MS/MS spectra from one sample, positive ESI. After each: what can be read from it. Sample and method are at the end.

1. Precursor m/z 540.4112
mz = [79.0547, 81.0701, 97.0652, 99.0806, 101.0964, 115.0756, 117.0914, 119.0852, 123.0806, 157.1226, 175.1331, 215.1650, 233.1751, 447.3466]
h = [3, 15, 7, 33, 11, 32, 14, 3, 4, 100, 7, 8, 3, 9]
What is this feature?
Likely formula C27H54O9 ([M+NH4]+, ion C27H58NO9+). Likely class: Organooxygen compounds. Confidence 0.97. RT = 10.0 min.
Peak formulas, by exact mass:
81.0701 = C6H9+
97.0652 = C6H9O+
99.0806 = C6H11O+
101.0964 = C6H13O+
115.0756 = C6H11O2+
117.0914 = C6H13O2+
123.0806 = C8H11O+
157.1226 = C9H17O2+
175.1331 = C9H19O3+
215.1650 = C12H23O3+
Ranked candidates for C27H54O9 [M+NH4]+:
C=CCOCC(C)OCC(C)OCC(C)OCC(C)OCC(C)OCC(C)OCC(C)OCC(C)O (in silico): 20%
not listed: 80%

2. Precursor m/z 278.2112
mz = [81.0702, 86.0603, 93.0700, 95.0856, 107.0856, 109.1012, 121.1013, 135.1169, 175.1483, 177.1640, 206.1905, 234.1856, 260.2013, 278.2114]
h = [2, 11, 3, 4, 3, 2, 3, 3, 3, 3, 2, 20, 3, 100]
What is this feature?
The ion is C17H28NO2+. Confidence 0.98. RT = 9.8 min.
Peak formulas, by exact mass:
81.0702 = C6H9+
86.0603 = C4H8NO+
93.0700 = C7H9+
95.0856 = C7H11+
107.0856 = C8H11+
109.1012 = C8H13+
121.1013 = C9H13+
135.1169 = C10H15+
175.1483 = C13H19+
177.1640 = C13H21+
206.1905 = C14H24N+ (loss of C3H4O2)
234.1856 = C15H24NO+ (loss of C2H4O)
260.2013 = C17H26NO+ (loss of H2O)
278.2114 = C17H28NO2+ (precursor)

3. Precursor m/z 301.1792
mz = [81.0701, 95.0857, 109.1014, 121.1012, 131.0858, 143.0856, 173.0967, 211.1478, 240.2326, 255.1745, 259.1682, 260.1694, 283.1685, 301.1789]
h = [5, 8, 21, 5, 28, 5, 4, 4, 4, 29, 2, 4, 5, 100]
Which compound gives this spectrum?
Likely formula C19H24O3 ([M+H]+, ion C19H25O3+). Confidence 0.94. RT = 9.6 min.
Peak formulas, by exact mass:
81.0701 = C6H9+
95.0857 = C7H11+
109.1014 = C8H13+
121.1012 = C9H13+
131.0858 = C10H11+
143.0856 = C11H11+
173.0967 = C12H13O+
211.1478 = C16H19+ (loss of C3H6O3)
255.1745 = C18H23O+ (loss of CH2O2)
301.1789 = C19H25O3+ (precursor)
Ranked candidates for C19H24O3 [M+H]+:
Angustanoic acid G, CC(=O)c1ccc2c(c1)CCC1C(C)(C(=O)O)CCCC21C: 49%
not listed: 51%

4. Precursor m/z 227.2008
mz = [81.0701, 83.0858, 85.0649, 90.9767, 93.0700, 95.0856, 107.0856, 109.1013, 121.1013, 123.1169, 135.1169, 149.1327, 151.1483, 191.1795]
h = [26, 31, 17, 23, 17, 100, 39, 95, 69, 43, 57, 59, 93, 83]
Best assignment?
The ion is C14H27O2+. Confidence 1.00. RT = 9.7 min.
Peak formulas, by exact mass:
81.0701 = C6H9+
83.0858 = C6H11+
85.0649 = C5H9O+
93.0700 = C7H9+
95.0856 = C7H11+
107.0856 = C8H11+
109.1013 = C8H13+
121.1013 = C9H13+
123.1169 = C9H15+
149.1327 = C11H17+ (loss of C3H10O2)
151.1483 = C11H19+ (loss of C3H8O2)
191.1795 = C14H23+ (loss of 2 H2O)

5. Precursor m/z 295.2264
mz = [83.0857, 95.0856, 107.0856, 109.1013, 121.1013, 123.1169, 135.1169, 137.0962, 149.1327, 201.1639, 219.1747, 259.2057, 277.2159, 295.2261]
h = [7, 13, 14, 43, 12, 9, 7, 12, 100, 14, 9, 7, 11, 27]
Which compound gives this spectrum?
The ion is C18H31O3+. Confidence 1.00. RT = 10.1 min.
Peak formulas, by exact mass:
83.0857 = C6H11+
95.0856 = C7H11+
107.0856 = C8H11+
109.1013 = C8H13+
121.1013 = C9H13+
123.1169 = C9H15+
135.1169 = C10H15+
137.0962 = C9H13O+
149.1327 = C11H17+
201.1639 = C15H21+ (loss of C3H10O3)
219.1747 = C15H23O+ (loss of C3H8O2)
259.2057 = C18H27O+ (loss of 2 H2O)
277.2159 = C18H29O2+ (loss of H2O)
295.2261 = C18H31O3+ (precursor)

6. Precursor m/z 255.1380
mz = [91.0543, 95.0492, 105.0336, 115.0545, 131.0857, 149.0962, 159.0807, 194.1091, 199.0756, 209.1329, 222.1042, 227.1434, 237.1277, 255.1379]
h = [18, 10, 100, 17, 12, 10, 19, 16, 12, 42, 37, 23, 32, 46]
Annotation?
The ion is C17H19O2+. Confidence 1.00. RT = 9.9 min.
Peak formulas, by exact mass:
91.0543 = C7H7+
95.0492 = C6H7O+
105.0336 = C7H5O+
115.0545 = C9H7+
131.0857 = C10H11+
149.0962 = C10H13O+
159.0807 = C11H11O+ (loss of C6H8O)
194.1091 = C15H14+•
199.0756 = C13H11O2+ (loss of C4H8)
209.1329 = C16H17+ (loss of CH2O2)
222.1042 = C16H14O+•
227.1434 = C16H19O+ (loss of CO)
237.1277 = C17H17O+ (loss of H2O)
255.1379 = C17H19O2+ (precursor)

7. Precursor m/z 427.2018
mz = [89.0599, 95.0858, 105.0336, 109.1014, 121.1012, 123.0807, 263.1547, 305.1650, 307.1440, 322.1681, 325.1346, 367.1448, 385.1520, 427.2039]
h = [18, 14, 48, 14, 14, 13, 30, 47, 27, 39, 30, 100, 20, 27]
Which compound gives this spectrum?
Likely formula C27H26N2O3 ([M+H]+, ion C27H27N2O3+). Confidence 0.91. RT = 10.2 min.
Peak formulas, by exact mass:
95.0858 = C7H11+
105.0336 = C7H5O+
109.1014 = C8H13+
121.1012 = C9H13+
123.0807 = C8H11O+
263.1547 = C18H19N2+
305.1650 = C20H21N2O+
307.1440 = C19H19N2O2+
322.1681 = C20H22N2O2+•
325.1346 = C22H17N2O+
367.1448 = C24H19N2O2+ (loss of C3H8O)
427.2039 = C27H27N2O3+ (precursor)

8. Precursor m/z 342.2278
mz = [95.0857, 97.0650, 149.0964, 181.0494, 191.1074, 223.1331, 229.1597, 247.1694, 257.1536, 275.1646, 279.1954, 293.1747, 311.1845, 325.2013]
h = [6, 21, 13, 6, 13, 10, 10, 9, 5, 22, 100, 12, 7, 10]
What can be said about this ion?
The ion is C18H32NO5+. Confidence 1.00. RT = 10.0 min.
Peak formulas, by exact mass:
95.0857 = C7H11+
97.0650 = C6H9O+
149.0964 = C10H13O+
181.0494 = C9H9O4+
223.1331 = C13H19O3+
229.1597 = C16H21O+
247.1694 = C16H23O2+ (loss of C2H9NO3)
257.1536 = C17H21O2+ (loss of CH11NO3)
275.1646 = C17H23O3+ (loss of CH9NO2)
279.1954 = C17H27O3+ (loss of CH5NO2)
293.1747 = C17H25O4+ (loss of CH7NO)
325.2013 = C18H29O5+ (loss of NH3)

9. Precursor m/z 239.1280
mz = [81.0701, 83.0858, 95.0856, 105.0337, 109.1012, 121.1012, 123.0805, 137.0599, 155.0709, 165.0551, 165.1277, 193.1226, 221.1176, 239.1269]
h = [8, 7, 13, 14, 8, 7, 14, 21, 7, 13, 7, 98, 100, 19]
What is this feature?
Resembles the [M+H]+ spectrum of a known compound (CC(C(=O)O)=C1CCC2(C)CCC(O)C(C)C2C1=O, m/z 267.1591); the precursor differs by -C2H4. 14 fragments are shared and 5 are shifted. So [M+H]+ of C13H18O4. The link is tentative. RT = 9.9 min.
Peak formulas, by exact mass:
81.0701 = C6H9+
83.0858 = C6H11+
95.0856 = C7H11+
109.1012 = C8H13+
121.1012 = C9H13+
123.0805 = C8H11O+
165.1277 = C11H17O+ (loss of C2H2O3)
193.1226 = C12H17O2+ (loss of CH2O2)
221.1176 = C13H17O3+ (loss of H2O)
239.1269 = C13H19O4+ (precursor)

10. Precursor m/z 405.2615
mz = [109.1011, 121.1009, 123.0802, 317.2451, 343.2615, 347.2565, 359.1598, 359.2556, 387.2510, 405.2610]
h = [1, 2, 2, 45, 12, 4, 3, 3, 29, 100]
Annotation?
Likely formula C22H38O5 ([M+Na]+, ion C22H38NaO5+). Confidence 0.97. RT = 10.1 min.
Peak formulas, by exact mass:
317.2451 = C19H34NaO2+ (loss of C3H4O3)
343.2615 = C21H36NaO2+ (loss of CH2O3)
347.2565 = C20H36NaO3+ (loss of C2H2O2)
359.2556 = C21H36NaO3+ (loss of CH2O2)
387.2510 = C22H36NaO4+ (loss of H2O)
405.2610 = C22H38NaO5+ (precursor)

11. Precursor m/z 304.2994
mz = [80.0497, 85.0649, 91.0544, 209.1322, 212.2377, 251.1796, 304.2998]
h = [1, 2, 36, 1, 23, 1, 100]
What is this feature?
[M]+ of C21H38N: Benzododecinium, CCCCCCCCCCCC[N+](C)(C)Cc1ccccc1, or an isomer much like it. Likely class: Benzene and substituted derivatives. Confidence 0.97. RT = 10.2 min.
Peak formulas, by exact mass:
80.0497 = C5H6N+
91.0544 = C7H7+
212.2377 = C14H30N+ (loss of C7H8)
304.2998 = C21H38N+ (precursor)
Ranked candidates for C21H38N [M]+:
Benzododecinium, CCCCCCCCCCCC[N+](C)(C)Cc1ccccc1: 97%
not listed: 3%

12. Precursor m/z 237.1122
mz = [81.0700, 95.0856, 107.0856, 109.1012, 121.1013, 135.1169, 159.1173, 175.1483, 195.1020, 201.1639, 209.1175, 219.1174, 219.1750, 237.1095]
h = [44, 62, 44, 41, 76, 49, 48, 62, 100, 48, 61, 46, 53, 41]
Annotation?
The ion is C13H17O4+. Confidence 0.96. RT = 10.1 min.
Peak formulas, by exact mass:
81.0700 = C6H9+
95.0856 = C7H11+
107.0856 = C8H11+
109.1012 = C8H13+
121.1013 = C9H13+
135.1169 = C10H15+
159.1173 = C12H15+ (loss of CH2O4)
195.1020 = C11H15O3+ (loss of C2H2O)
209.1175 = C12H17O3+ (loss of CO)

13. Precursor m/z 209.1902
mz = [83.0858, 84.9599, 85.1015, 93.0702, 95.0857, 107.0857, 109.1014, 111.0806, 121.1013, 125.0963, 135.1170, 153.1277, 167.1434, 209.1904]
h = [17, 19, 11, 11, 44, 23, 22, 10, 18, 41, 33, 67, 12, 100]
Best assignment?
The ion is C14H25O+. Confidence 1.00. RT = 9.4 min.
Peak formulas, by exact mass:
83.0858 = C6H11+
85.1015 = C6H13+
93.0702 = C7H9+
95.0857 = C7H11+
107.0857 = C8H11+
109.1014 = C8H13+
111.0806 = C7H11O+ (loss of C7H14)
121.1013 = C9H13+ (loss of C5H12O)
125.0963 = C8H13O+ (loss of C6H12)
135.1170 = C10H15+ (loss of C4H10O)
153.1277 = C10H17O+ (loss of C4H8)
167.1434 = C11H19O+ (loss of C3H6)
209.1904 = C14H25O+ (precursor)

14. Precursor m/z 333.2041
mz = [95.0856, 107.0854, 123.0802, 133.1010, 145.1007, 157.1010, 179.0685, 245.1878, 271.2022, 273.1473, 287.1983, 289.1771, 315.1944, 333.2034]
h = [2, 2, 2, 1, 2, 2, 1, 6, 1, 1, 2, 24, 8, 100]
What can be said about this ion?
Likely formula C18H30O4 ([M+Na]+, ion C18H30NaO4+). Confidence 0.92. RT = 9.5 min.
Peak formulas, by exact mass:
95.0856 = C7H11+
107.0854 = C8H11+
123.0802 = C8H11O+
133.1010 = C10H13+
145.1007 = C11H13+
157.1010 = C12H13+
179.0685 = C8H12NaO3+
245.1878 = C15H26NaO+ (loss of C3H4O3)
273.1473 = C15H22NaO3+ (loss of C3H8O)
287.1983 = C17H28NaO2+ (loss of CH2O2)
289.1771 = C16H26NaO3+ (loss of C2H4O)
315.1944 = C18H28NaO3+ (loss of H2O)
333.2034 = C18H30NaO4+ (precursor)

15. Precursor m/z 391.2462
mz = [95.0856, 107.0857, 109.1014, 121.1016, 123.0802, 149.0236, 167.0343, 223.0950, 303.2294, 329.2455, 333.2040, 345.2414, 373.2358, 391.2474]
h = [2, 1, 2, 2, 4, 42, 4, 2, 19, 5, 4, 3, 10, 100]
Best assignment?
Likely formula C21H36O5 ([M+Na]+, ion C21H36NaO5+). Confidence 0.96. RT = 9.8 min.
Peak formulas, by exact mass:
95.0856 = C7H11+
109.1014 = C8H13+
121.1016 = C9H13+
123.0802 = C8H11O+
149.0236 = C8H5O3+
167.0343 = C8H7O4+
223.0950 = C10H16NaO4+
303.2294 = C18H32NaO2+ (loss of C3H4O3)
329.2455 = C20H34NaO2+ (loss of CH2O3)
333.2040 = C18H30NaO4+ (loss of C3H6O)
345.2414 = C20H34NaO3+ (loss of CH2O2)
373.2358 = C21H34NaO4+ (loss of H2O)
391.2474 = C21H36NaO5+ (precursor)

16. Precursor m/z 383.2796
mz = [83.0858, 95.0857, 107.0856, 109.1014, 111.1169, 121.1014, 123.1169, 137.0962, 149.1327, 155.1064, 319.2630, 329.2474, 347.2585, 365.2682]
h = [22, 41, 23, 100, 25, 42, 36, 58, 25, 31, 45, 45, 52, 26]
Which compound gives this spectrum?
Likely formula C22H38O5 ([M+H]+, ion C22H39O5+). Confidence 0.88. RT = 10.1 min.
Peak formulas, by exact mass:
83.0858 = C6H11+
95.0857 = C7H11+
107.0856 = C8H11+
109.1014 = C8H13+
111.1169 = C8H15+
121.1014 = C9H13+
123.1169 = C9H15+
137.0962 = C9H13O+
149.1327 = C11H17+
155.1064 = C9H15O2+
319.2630 = C21H35O2+ (loss of CH2O2 + H2O)
329.2474 = C22H33O2+ (loss of 3 H2O)
347.2585 = C22H35O3+ (loss of 2 H2O)
365.2682 = C22H37O4+ (loss of H2O)

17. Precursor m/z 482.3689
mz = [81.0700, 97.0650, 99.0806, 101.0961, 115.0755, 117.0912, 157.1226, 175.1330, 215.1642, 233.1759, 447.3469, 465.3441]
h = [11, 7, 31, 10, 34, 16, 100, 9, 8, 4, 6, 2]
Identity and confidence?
Likely formula C24H48O8 ([M+NH4]+, ion C24H52NO8+). Confidence 0.99. RT = 9.7 min.
Peak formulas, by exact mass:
81.0700 = C6H9+
97.0650 = C6H9O+
99.0806 = C6H11O+
101.0961 = C6H13O+
115.0755 = C6H11O2+
117.0912 = C6H13O2+
157.1226 = C9H17O2+
175.1330 = C9H19O3+
215.1642 = C12H23O3+
233.1759 = C12H25O4+
Ranked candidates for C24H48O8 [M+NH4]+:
C=CCOCC(C)OCC(C)OCC(C)OCC(C)OCC(C)OCC(C)OCC(C)O (in silico): 16%
1,5,9,13,17,21,25,29-octaoxacyclodotriacontane, C1COCCCOCCCOCCCOCCCOCCCOCCCOCCCOC1: 5%
CCC(C)(C)C(=O)OCCCOCCCOCCCOCCCOCCCOCCCO: 5%
not listed: 74%

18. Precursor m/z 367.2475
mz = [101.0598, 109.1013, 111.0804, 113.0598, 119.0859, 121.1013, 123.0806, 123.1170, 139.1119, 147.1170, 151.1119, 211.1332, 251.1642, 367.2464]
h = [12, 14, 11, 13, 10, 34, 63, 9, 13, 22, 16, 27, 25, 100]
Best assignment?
The ion is C21H35O5+. Confidence 1.00. RT = 9.9 min.
Peak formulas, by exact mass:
101.0598 = C5H9O2+
109.1013 = C8H13+
111.0804 = C7H11O+
113.0598 = C6H9O2+
119.0859 = C9H11+
121.1013 = C9H13+
123.0806 = C8H11O+
123.1170 = C9H15+
139.1119 = C9H15O+
147.1170 = C11H15+
151.1119 = C10H15O+
211.1332 = C12H19O3+
251.1642 = C15H23O3+
367.2464 = C21H35O5+ (precursor)

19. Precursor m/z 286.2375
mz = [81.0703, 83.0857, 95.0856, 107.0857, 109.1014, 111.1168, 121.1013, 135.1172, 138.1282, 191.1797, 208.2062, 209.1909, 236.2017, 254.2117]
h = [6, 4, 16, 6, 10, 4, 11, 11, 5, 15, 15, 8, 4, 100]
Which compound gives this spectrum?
The ion is C16H32NO3+. Confidence 1.00. RT = 10.0 min.
Peak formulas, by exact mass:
81.0703 = C6H9+
83.0857 = C6H11+
95.0856 = C7H11+
107.0857 = C8H11+
109.1014 = C8H13+
121.1013 = C9H13+
135.1172 = C10H15+
138.1282 = C9H16N+
191.1797 = C14H23+ (loss of C2H9NO3)
208.2062 = C14H26N+ (loss of C2H6O3)
209.1909 = C14H25O+ (loss of C2H7NO2)
254.2117 = C15H28NO2+ (loss of CH4O)

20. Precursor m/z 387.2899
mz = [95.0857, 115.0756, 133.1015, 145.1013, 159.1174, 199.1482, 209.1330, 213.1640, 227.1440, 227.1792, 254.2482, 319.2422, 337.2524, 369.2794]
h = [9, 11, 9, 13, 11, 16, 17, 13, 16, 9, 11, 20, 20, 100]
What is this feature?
The ion is C25H39O3+. Likely class: Steroids and steroid derivatives. Confidence 1.00. RT = 9.9 min.
Peak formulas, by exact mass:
95.0857 = C7H11+
115.0756 = C6H11O2+
133.1015 = C10H13+
145.1013 = C11H13+
159.1174 = C12H15+
199.1482 = C15H19+
209.1330 = C16H17+
213.1640 = C16H21+
227.1440 = C16H19O+
227.1792 = C17H23+
319.2422 = C24H31+ (loss of CH8O3)
337.2524 = C24H33O+ (loss of CH6O2)
369.2794 = C25H37O2+ (loss of H2O)

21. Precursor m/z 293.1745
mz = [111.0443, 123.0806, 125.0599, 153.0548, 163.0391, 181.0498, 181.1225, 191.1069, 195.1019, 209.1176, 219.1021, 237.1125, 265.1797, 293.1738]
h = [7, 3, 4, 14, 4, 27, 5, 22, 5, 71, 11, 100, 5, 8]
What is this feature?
The ion is C17H25O4+. Confidence 0.99. RT = 9.9 min.
Peak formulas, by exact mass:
111.0443 = C6H7O2+
153.0548 = C8H9O3+
163.0391 = C9H7O3+
181.0498 = C9H9O4+
181.1225 = C11H17O2+
191.1069 = C12H15O2+
195.1019 = C11H15O3+ (loss of C6H10O)
209.1176 = C12H17O3+ (loss of C5H8O)
219.1021 = C13H15O3+ (loss of C4H10O)
237.1125 = C13H17O4+ (loss of C4H8)
265.1797 = C16H25O3+ (loss of CO)
293.1738 = C17H25O4+ (precursor)

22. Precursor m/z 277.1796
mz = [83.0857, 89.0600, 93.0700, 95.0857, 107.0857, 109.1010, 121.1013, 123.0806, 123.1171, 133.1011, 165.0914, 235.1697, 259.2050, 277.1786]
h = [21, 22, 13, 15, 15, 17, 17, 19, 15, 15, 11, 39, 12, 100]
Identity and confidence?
The ion is C17H25O3+. Confidence 0.99. RT = 10.0 min.
Peak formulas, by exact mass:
83.0857 = C6H11+
93.0700 = C7H9+
95.0857 = C7H11+
107.0857 = C8H11+
109.1010 = C8H13+
121.1013 = C9H13+
123.0806 = C8H11O+
123.1171 = C9H15+
133.1011 = C10H13+
165.0914 = C10H13O2+
235.1697 = C15H23O2+ (loss of C2H2O)
277.1786 = C17H25O3+ (precursor)

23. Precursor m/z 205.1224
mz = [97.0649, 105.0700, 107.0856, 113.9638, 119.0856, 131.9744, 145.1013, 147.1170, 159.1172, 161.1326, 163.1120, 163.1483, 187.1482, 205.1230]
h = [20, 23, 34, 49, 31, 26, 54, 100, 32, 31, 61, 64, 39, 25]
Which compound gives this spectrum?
The ion is C13H17O2+. Confidence 0.99. RT = 9.6 min.
Peak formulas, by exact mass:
97.0649 = C6H9O+
105.0700 = C8H9+
107.0856 = C8H11+ (loss of C5H6O2)
119.0856 = C9H11+ (loss of C4H6O2)
145.1013 = C11H13+ (loss of C2H4O2)
147.1170 = C11H15+ (loss of C2H2O2)
159.1172 = C12H15+ (loss of CH2O2)
161.1326 = C12H17+ (loss of CO2)
163.1120 = C11H15O+ (loss of C2H2O)
205.1230 = C13H17O2+ (precursor)

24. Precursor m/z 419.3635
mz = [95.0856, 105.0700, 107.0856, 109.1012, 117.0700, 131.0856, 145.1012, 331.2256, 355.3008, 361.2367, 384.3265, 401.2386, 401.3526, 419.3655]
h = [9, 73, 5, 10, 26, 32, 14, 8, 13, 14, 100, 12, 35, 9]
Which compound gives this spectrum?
Likely formula C26H46N2O2 ([M+H]+, ion C26H47N2O2+). Confidence 0.83. RT = 9.6 min.
Peak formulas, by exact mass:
95.0856 = C7H11+
105.0700 = C8H9+
107.0856 = C8H11+
109.1012 = C8H13+
117.0700 = C9H9+
131.0856 = C10H11+
145.1012 = C11H13+
355.3008 = C25H39O+ (loss of CH8N2O)
384.3265 = C26H42NO+ (loss of H2O + NH3)
401.3526 = C26H45N2O+ (loss of H2O)
419.3655 = C26H47N2O2+ (precursor)

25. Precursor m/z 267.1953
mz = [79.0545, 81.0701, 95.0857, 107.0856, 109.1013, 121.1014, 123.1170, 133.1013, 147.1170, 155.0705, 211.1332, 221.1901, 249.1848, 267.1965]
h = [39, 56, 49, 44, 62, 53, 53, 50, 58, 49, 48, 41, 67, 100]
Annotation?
The ion is C16H27O3+. Confidence 1.00. RT = 9.7 min.
Peak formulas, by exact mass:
79.0545 = C6H7+
81.0701 = C6H9+
95.0857 = C7H11+
107.0856 = C8H11+
109.1013 = C8H13+
121.1014 = C9H13+
123.1170 = C9H15+
133.1013 = C10H13+
147.1170 = C11H15+
155.0705 = C8H11O3+
211.1332 = C12H19O3+ (loss of C4H8)
221.1901 = C15H25O+ (loss of CH2O2)
249.1848 = C16H25O2+ (loss of H2O)
267.1965 = C16H27O3+ (precursor)

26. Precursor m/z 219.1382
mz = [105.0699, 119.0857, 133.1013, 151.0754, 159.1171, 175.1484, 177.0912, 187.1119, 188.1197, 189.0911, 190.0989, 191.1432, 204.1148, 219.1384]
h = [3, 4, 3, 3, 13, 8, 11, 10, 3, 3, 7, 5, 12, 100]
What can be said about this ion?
The ion is C14H19O2+. Confidence 1.00. RT = 9.5 min.
Peak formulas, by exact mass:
105.0699 = C8H9+
119.0857 = C9H11+
133.1013 = C10H13+ (loss of C4H6O2)
151.0754 = C9H11O2+ (loss of C5H8)
159.1171 = C12H15+ (loss of C2H4O2)
175.1484 = C13H19+ (loss of CO2)
177.0912 = C11H13O2+ (loss of C3H6)
187.1119 = C13H15O+ (loss of CH4O)
188.1197 = C13H16O+•
189.0911 = C12H13O2+ (loss of C2H6)
190.0989 = C12H14O2+•
191.1432 = C13H19O+ (loss of CO)
204.1148 = C13H16O2+•
219.1384 = C14H19O2+ (precursor)

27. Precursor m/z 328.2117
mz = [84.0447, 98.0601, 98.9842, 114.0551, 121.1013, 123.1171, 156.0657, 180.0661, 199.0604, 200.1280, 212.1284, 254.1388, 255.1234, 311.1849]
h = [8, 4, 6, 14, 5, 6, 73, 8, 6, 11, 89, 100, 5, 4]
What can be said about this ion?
Best ion formula, uncertain: C17H30NO5+. Confidence 0.60. RT = 9.5 min.
Peak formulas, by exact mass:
84.0447 = C4H6NO+
114.0551 = C5H8NO2+
121.1013 = C9H13+
123.1171 = C9H15+
156.0657 = C7H10NO3+
180.0661 = C9H10NO3+
199.0604 = C9H11O5+
200.1280 = C10H18NO3+
212.1284 = C11H18NO3+
254.1388 = C13H20NO4+ (loss of C4H10O)
255.1234 = C13H19O5+ (loss of C4H11N)
311.1849 = C17H27O5+ (loss of NH3)

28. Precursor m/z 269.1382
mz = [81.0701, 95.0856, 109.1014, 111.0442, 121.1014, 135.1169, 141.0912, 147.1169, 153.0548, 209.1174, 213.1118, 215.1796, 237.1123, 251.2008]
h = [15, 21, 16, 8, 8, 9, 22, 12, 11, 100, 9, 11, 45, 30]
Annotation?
Likely formula C14H20O5 ([M+H]+, ion C14H21O5+). Confidence 0.96. RT = 10.1 min.
Peak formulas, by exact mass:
81.0701 = C6H9+
95.0856 = C7H11+
109.1014 = C8H13+
111.0442 = C6H7O2+
121.1014 = C9H13+
135.1169 = C10H15+
141.0912 = C8H13O2+
147.1169 = C11H15+
153.0548 = C8H9O3+
209.1174 = C12H17O3+ (loss of C2H4O2)
213.1118 = C11H17O4+ (loss of C3H4O)
237.1123 = C13H17O4+ (loss of CH4O)

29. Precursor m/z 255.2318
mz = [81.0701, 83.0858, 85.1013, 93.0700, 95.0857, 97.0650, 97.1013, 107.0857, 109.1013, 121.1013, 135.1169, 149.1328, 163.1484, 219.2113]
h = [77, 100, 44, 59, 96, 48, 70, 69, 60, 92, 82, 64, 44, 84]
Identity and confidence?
The ion is C16H31O2+. Likely class: Fatty Acyls. Confidence 1.00. RT = 10.1 min.
Peak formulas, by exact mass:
81.0701 = C6H9+
83.0858 = C6H11+
85.1013 = C6H13+
93.0700 = C7H9+
95.0857 = C7H11+
97.0650 = C6H9O+
97.1013 = C7H13+
107.0857 = C8H11+
109.1013 = C8H13+
121.1013 = C9H13+
135.1169 = C10H15+
219.2113 = C16H27+ (loss of 2 H2O)

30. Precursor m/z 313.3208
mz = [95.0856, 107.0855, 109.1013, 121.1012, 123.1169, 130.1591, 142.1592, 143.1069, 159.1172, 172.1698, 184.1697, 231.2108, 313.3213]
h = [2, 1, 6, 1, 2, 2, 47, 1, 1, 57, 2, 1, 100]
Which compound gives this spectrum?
Likely formula C19H40N2O ([M+H]+, ion C19H41N2O+). Likely class: Carboxylic acids and derivatives. Confidence 0.98. RT = 9.6 min.
Peak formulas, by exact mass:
109.1013 = C8H13+
142.1592 = C9H20N+
172.1698 = C10H22NO+
313.3213 = C19H41N2O+ (precursor)
Ranked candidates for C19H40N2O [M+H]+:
CCCCCCCCNCCC(=O)NCCCCCCCC (in silico): 10%
not listed: 90%

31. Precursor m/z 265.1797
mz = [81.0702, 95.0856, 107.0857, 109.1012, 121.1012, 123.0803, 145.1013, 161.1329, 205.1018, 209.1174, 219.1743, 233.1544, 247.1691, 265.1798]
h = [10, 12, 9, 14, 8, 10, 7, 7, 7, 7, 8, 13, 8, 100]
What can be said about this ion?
The ion is C16H25O3+. Confidence 1.00. RT = 9.8 min.
Peak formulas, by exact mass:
81.0702 = C6H9+
95.0856 = C7H11+
107.0857 = C8H11+
109.1012 = C8H13+
121.1012 = C9H13+
123.0803 = C8H11O+
145.1013 = C11H13+
161.1329 = C12H17+
209.1174 = C12H17O3+ (loss of C4H8)
219.1743 = C15H23O+ (loss of CH2O2)
233.1544 = C15H21O2+ (loss of CH4O)
247.1691 = C16H23O2+ (loss of H2O)
265.1798 = C16H25O3+ (precursor)

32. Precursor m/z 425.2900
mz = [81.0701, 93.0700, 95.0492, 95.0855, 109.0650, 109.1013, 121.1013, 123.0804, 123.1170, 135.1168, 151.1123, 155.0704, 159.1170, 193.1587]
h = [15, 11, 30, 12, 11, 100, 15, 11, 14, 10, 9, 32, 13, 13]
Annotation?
The ion is C24H41O6+. Confidence 1.00. RT = 9.6 min.
Peak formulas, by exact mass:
81.0701 = C6H9+
93.0700 = C7H9+
95.0492 = C6H7O+
95.0855 = C7H11+
109.0650 = C7H9O+
109.1013 = C8H13+
121.1013 = C9H13+
123.0804 = C8H11O+
123.1170 = C9H15+
135.1168 = C10H15+
151.1123 = C10H15O+
155.0704 = C8H11O3+
159.1170 = C12H15+
193.1587 = C13H21O+

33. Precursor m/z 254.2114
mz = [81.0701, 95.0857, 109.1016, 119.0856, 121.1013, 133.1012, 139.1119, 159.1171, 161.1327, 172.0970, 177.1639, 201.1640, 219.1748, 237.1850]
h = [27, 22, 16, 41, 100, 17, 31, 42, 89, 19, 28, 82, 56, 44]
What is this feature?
The ion is C15H28NO2+. Confidence 1.00. RT = 9.7 min.
Peak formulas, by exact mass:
81.0701 = C6H9+
95.0857 = C7H11+
109.1016 = C8H13+
119.0856 = C9H11+
121.1013 = C9H13+
133.1012 = C10H13+
139.1119 = C9H15O+
159.1171 = C12H15+ (loss of C3H13NO2)
161.1327 = C12H17+ (loss of C3H11NO2)
177.1639 = C13H21+ (loss of C2H7NO2)
201.1640 = C15H21+ (loss of 2 H2O + NH3)
219.1748 = C15H23O+ (loss of H2O + NH3)
237.1850 = C15H25O2+ (loss of NH3)

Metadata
Acquired on: Q-Exactive
This injection: material: culture dissolved organic matter; run type: medium control; extract: filtered (DOM)
Project: Pseudonitzschia Metabolomes
